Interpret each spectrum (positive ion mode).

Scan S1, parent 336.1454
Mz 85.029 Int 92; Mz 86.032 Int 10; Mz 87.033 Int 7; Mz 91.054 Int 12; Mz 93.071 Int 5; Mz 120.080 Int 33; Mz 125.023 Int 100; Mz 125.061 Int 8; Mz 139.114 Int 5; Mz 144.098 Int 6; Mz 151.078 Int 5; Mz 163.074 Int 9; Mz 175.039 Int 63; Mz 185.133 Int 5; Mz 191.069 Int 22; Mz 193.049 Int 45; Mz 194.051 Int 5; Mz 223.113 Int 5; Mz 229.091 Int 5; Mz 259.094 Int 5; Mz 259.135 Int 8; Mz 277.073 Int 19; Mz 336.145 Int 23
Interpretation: Assigned ions: 193.049 C10H9O4+, 175.039 C10H7O3+, 125.023 C6H5O3+, 85.029 C4H5O2+. The ion is C17H22NO6+. Retention time: 198 s.

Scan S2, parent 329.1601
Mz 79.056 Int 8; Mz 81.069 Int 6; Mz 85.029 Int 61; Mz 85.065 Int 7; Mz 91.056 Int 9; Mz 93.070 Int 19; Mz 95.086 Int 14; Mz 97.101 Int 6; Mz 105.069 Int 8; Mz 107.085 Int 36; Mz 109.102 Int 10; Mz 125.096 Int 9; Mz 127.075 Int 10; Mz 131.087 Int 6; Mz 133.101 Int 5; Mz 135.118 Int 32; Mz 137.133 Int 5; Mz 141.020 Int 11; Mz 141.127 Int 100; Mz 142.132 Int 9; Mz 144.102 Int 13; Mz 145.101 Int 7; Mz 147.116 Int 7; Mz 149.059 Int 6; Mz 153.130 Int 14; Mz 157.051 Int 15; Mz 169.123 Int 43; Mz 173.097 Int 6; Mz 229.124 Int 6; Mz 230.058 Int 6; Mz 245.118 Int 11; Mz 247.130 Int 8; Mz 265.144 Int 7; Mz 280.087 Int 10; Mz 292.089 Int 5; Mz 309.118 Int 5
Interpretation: The ion is C16H25O7+. Retention time: 212 s.

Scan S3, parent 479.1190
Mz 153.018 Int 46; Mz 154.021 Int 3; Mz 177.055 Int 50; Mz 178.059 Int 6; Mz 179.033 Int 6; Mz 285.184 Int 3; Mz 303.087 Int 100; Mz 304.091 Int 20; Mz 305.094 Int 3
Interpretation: The ion is C22H23O12+. Retention time: 217 s.

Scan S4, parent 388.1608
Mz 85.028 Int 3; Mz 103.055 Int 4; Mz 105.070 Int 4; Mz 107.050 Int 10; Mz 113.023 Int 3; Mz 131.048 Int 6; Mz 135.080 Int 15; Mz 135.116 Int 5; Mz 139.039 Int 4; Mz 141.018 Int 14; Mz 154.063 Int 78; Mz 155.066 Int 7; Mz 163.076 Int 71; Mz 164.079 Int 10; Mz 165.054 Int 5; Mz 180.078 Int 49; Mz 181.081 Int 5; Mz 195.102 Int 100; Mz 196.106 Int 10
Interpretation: C17H26NO9+; most likely C17H22O9 as [M+NH4]+. No structure assigned. Retention time: 220 s.
Candidates for C17H22O9 [M+NH4]+, with the chance of each: 16% C=CCc1cc(OC)c(OC2OC(C(=O)O)C(O)C(O)C2O)c(OC)c1 (in silico); 4% C=CCc1cc(OC)c(OC)c(OC2OC(C(=O)O)C(O)C(O)C2O)c1 (in silico); 80% something else

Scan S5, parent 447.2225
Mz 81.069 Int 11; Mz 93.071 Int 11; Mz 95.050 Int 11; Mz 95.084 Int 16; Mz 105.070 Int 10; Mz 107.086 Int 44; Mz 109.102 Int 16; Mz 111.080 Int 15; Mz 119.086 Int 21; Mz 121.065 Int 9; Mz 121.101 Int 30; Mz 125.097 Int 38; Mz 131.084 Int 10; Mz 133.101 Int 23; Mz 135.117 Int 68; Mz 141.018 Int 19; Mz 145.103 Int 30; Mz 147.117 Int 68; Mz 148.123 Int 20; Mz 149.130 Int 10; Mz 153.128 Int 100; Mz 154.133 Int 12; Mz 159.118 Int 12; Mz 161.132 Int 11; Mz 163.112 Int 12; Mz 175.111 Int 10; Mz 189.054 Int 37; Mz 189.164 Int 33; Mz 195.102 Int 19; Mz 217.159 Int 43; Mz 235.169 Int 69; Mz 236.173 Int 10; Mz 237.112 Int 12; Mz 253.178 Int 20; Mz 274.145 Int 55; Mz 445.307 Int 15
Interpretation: Fragments: 235.169 C15H23O2+, 153.128 C10H17O+, 147.117 C11H15+, 135.117 C10H15+. The ion is C21H35O10+. Retention time: 228 s.

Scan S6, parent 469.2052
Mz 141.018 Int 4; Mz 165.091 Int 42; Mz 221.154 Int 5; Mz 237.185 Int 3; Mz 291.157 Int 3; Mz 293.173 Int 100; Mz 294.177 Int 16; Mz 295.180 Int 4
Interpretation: The ion is C21H34NaO10+. Another ion of the same compound would help confirm this. Retention time: 229 s.

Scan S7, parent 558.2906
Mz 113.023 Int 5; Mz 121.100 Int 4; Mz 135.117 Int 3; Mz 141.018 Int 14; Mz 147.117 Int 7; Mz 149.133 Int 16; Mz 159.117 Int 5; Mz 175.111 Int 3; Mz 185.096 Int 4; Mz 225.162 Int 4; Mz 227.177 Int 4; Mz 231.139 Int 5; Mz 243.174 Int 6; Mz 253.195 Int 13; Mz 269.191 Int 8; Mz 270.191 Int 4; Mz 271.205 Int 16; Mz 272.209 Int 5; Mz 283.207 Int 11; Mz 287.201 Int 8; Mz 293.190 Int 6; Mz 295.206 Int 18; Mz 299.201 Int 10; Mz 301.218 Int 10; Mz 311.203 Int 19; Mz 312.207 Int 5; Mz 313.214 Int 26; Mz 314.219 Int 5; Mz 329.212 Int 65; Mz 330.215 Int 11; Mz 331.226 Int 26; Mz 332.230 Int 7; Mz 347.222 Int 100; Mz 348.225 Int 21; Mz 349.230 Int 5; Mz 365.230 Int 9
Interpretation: C27H44NO11+; most likely C27H40O11 as [M+NH4]+. No structure assigned. Retention time: 238 s.
Candidates for C27H40O11 [M+NH4]+, with the chance of each: 19% CC12CCC(OC3OC(C(=O)O)C(O)C(O)C3O)CC1CCC1C2C(=O)CC2(C)C1CCC2(O)C(=O)CO; 19% CC12CCC(O)CC1CCC1C2C(=O)CC2(C)C1CCC2(O)C(=O)COC1OC(C(=O)O)C(O)C(O)C1O; 3% Tetrahydroaldosterone-3-glucuronide, CC12CCC(OC3OC(C(=O)O)C(O)C(O)C3O)CC1CCC1C2C2CC3(C(O)O2)C(C(=O)CO)CCC13; 59% something else

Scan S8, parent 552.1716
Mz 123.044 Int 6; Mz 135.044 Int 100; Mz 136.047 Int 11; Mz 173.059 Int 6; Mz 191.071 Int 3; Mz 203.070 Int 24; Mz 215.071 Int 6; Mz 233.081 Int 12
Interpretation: Assigned ions: 233.081 C13H13O4+, 203.070 C12H11O3+, 135.044 C8H7O2+. C25H30NO13+; most likely C25H26O13 as [M+NH4]+. No structure assigned. Retention time: 250 s.

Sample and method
Species: Homo sapiens
Instrument: maXis
Material: urine
Treatment: storage in fridge for 24 hours
Project: Urine Storage Study 5.16.22
